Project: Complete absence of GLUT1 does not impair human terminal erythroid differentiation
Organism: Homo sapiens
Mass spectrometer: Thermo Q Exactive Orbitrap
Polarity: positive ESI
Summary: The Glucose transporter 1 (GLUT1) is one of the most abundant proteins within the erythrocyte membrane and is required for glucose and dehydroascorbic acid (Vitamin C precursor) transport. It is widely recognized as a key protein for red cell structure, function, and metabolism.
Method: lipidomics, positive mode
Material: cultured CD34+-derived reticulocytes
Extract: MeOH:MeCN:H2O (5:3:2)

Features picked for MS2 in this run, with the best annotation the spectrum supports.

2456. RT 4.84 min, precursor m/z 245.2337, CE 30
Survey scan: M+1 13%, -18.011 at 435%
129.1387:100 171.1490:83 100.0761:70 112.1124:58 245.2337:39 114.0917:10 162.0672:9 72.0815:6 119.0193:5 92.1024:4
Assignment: [M+H]+, C12H28N4O, CC(=O)NCCCNCCCCNCCCN, N1-acetylspermine [level 2] Isomers are not excluded. Class: Carboxylic acids and derivatives.
Peak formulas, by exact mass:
  72.0815 = C4H10N+
  100.0761 = C5H10NO+ (*CCCNC(C)=O)
  112.1124 = C7H14N+
  129.1387 = C7H17N2+ (*CCCCNCCCN)
  171.1490 = C9H19N2O+ (*CCCCNCCCNC(C)=O)
  245.2337 = C12H29N4O+ (precursor)

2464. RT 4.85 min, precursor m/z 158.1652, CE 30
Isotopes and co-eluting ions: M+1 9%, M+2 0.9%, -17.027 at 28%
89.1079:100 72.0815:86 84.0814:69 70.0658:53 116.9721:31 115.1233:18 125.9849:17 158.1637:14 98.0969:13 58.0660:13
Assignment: Ion C8H20N3+, likely [M+H]+ of C8H19N3; structure open. Likely class: Organonitrogen compounds. (p = 0.94).
Chance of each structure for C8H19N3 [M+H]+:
  NCC=CCNCCCCN (in silico) 0.15
  CNCCCNCC=CCN (in silico) 0.03
  something else 0.82
Peak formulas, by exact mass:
  58.0660 = C3H8N+
  70.0658 = C4H8N+
  72.0815 = C4H10N+
  84.0814 = C5H10N+
  89.1079 = C4H13N2+
  98.0969 = C6H12N+
  115.1233 = C6H15N2+

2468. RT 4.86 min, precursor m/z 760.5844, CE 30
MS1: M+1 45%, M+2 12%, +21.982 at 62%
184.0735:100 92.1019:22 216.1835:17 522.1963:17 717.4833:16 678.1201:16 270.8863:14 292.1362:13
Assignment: Lipid: PC 34:1 (C42H82NO8P, [M+H]+).
Peak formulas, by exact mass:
  184.0735 = C5H15NO4P+

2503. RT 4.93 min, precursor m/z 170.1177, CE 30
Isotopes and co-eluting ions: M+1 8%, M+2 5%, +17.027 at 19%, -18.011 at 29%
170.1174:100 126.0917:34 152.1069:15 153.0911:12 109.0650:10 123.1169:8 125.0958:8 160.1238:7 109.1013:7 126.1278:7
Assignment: Composition C9H16NO2+; not identified further. (p = 0.99).
Peak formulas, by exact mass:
  109.0650 = C7H9O+
  109.1013 = C8H13+
  125.0958 = C8H13O+
  126.0917 = C7H12NO+
  126.1278 = C8H16N+
  152.1069 = C9H14NO+
  153.0911 = C9H13O2+
  170.1174 = C9H16NO2+ (precursor)

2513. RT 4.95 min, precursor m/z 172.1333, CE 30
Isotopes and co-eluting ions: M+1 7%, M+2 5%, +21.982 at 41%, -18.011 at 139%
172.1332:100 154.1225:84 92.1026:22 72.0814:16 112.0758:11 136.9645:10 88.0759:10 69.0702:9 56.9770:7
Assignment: Composition C9H18NO2+; not identified further. (p = 1.00).
Peak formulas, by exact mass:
  69.0702 = C5H9+
  72.0814 = C4H10N+
  88.0759 = C4H10NO+
  112.0758 = C6H10NO+
  154.1225 = C9H16NO+
  172.1332 = C9H18NO2+ (precursor)
